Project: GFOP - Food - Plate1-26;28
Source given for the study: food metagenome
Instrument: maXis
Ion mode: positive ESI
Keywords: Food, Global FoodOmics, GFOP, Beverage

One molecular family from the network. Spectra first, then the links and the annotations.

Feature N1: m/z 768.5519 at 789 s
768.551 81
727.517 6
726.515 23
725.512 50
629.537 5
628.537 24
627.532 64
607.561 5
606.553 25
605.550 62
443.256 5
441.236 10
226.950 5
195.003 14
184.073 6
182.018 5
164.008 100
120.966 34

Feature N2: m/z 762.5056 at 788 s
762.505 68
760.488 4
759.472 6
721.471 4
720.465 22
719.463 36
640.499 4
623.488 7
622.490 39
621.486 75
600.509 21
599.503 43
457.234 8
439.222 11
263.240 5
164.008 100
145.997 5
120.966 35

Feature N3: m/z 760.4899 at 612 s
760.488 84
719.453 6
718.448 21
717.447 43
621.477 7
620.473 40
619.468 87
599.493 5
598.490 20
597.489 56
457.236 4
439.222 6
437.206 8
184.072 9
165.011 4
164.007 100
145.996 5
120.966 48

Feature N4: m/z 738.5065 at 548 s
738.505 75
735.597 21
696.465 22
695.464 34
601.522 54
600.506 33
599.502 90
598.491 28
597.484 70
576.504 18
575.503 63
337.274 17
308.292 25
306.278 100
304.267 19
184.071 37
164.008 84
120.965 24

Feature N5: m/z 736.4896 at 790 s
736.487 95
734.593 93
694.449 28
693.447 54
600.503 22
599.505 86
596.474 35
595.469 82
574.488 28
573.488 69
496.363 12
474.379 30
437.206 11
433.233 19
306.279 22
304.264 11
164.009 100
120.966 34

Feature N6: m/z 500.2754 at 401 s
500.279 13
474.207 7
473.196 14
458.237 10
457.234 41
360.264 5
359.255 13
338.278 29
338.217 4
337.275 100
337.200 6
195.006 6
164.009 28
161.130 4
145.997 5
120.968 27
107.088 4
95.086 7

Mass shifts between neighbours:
N2 - N3: 2.016 (+H2)
N1 - N2: 6.046 (+H6)
N2 - N6: 262.230 (+C18H30O)
N3 - N5: 24.000 (+C2)
N4 - N5: 2.017 (+H2)

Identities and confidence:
N2: Peaks explained: 719.463 C39H69NaO8P+, 164.008 C2H8NNaO4P+, 145.997 C2H6NNaO3P+. Likely formula C41H74NO8P ([M+Na]+, ion C41H74NNaO8P+). Likely class: Glycerophospholipids.
N3: Ion formula C41H72NNaO8P+; adduct and structure open. Likely class: Glycerophospholipids.
N1: Fragment formulas: 627.532 C39H72NaO4+, 164.008 C2H8NNaO4P+. Ion formula C41H80NNaO8P+; adduct and structure open. Likely class: Glycerophospholipids.
N6: Lipid LPE 18:2 (C23H44NO7P, [M+Na]+); chains and positions are not fixed.
N5: Fragment formulas: 573.488 C37H65O4+, 164.009 C2H8NNaO4P+. Ion formula C39H72NNaO8P+; adduct and structure open. Likely class: Glycerophospholipids.
N4: Ion formula C39H74NNaO8P+; adduct and structure open. Likely class: Glycerophospholipids.
